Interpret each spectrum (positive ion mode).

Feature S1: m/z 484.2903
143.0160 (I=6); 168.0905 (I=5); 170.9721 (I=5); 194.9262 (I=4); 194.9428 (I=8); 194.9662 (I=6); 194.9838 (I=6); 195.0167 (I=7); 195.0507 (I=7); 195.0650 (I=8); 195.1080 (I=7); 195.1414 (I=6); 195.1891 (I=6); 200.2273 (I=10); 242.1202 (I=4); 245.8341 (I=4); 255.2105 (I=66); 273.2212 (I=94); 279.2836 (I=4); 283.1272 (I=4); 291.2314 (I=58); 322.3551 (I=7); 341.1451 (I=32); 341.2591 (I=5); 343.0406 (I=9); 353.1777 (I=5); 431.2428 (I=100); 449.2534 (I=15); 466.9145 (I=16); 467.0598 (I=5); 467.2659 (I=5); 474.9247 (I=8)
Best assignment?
The ion is C25H42NO8+. Class: Steroids and steroid derivatives. (p = 1.00). Eluted at 8.7 min.

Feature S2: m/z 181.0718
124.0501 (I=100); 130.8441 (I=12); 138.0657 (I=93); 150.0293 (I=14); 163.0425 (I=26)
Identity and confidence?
Ion C7H9N4O2+, likely [M+H]+ of C7H8N4O2; structure open. (p = 0.98). Eluted at 1.1 min.
Ranked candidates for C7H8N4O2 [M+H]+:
1-methyl-8-methylidene-7,9-dihydro-3H-purine-2,6-dione, C=C1Nc2[nH]c(=O)n(C)c(=O)c2N1 0.08
Paraxanthine, Cn1c(O)nc2ncn(C)c2c1=O 0.07
1,9-dimethyl-3H-purine-2,6-dione, Cn1c(=O)[nH]c2c(ncn2C)c1=O 0.05
1-methyl-4a,8a-dihydropteridine-2,4-dione, CN1C(=O)NC(=O)C2N=CC=NC21 0.05
other 0.75

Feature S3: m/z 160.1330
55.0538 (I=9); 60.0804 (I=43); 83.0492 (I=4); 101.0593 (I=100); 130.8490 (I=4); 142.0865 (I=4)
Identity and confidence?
The ion is C8H18NO2+. (p = 1.00). Eluted at 1.0 min.

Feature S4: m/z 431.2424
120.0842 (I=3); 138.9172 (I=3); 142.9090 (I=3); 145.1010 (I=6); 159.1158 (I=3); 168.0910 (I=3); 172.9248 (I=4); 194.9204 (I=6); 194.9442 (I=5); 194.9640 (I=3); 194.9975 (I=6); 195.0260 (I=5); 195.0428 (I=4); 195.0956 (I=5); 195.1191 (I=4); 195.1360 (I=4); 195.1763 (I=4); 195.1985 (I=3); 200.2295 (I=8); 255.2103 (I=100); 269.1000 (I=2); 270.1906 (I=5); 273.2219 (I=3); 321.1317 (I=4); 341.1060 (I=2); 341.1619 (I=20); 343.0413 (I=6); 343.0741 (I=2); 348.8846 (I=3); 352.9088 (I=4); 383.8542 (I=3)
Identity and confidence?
The ion is C25H35O6+. (p = 0.93). Eluted at 8.8 min.

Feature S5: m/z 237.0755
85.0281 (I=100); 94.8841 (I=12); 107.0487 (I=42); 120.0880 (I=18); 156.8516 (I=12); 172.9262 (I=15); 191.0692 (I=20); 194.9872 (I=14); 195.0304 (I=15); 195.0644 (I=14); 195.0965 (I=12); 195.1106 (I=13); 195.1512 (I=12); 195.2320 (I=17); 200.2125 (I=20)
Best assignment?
The ion is C12H13O5+. (p = 0.96). Eluted at 3.8 min.
Ranked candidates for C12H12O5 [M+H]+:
O=C1OC2COC(c3ccccc3)OC2C1O 0.13
CC1CC(=O)c2c(CC(=O)O)cc(O)cc2O1 0.06
2-oxo-2-(2,2,6-trimethyl-1,3-benzodioxol-5-yl)acetic acid, Cc1cc2c(cc1C(=O)C(=O)O)OC(C)(C)O2 0.04
(2-acetyloxy-4-formyl-5-methylphenyl) acetate, CC(=O)Oc1cc(C)c(C=O)cc1OC(C)=O 0.03
other 0.74

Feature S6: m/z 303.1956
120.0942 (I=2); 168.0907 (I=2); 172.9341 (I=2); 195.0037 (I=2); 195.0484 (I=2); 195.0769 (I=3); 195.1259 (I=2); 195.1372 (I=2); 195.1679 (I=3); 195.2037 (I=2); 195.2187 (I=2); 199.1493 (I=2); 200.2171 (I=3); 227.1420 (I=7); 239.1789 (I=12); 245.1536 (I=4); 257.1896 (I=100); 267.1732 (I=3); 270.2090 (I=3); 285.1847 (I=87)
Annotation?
Ion C19H27O3+, likely [M+H]+ of C19H26O3; structure open. (p = 0.89). Eluted at 6.4 min.

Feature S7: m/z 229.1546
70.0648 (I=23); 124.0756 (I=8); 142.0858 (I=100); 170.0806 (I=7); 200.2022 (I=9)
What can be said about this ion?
Ion C11H21N2O3+, likely [M+H]+ of C11H20N2O3; structure open. Class: Carboxylic acids and derivatives. (p = 0.90). Eluted at 1.5 min.

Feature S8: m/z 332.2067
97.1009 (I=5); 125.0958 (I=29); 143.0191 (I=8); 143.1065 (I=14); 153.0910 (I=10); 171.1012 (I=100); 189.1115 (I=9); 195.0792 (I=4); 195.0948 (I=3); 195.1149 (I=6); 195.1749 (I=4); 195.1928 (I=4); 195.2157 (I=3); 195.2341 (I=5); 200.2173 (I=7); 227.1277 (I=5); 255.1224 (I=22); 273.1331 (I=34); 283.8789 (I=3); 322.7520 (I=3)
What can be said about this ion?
The ion is C16H30NO6+. (p = 1.00). Eluted at 5.3 min.

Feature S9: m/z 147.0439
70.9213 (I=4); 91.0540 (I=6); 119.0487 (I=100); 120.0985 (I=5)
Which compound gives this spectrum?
The ion is C9H7O2+. (p = 1.00). Eluted at 4.1 min.

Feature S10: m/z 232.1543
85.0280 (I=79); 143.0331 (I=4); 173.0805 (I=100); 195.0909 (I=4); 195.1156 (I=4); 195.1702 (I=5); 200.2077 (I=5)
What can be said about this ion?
The ion is C11H22NO4+. (p = 1.00). Eluted at 2.7 min.

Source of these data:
Species: Homo sapiens
Acquired on: LTQ Orbitrap
Study design: Postprandial urine metabolomics in a randomized, single-blinded, two-arm trial of bilberry (Vaccinium myrtillus) and blueberry (Vaccinium corymbosum) supplements. Urine was collected at baseline and several times after intake to follow metabolite kinetics. The data were used to test feature-based molecular networking with nutrition-specific spectral libraries.
Sample: time: 120 min; material: urine; treatment: bilberry (Vaccinium myrtillus) supplement; method: positive ionization, DDA, LTQ Orbitrap
Project: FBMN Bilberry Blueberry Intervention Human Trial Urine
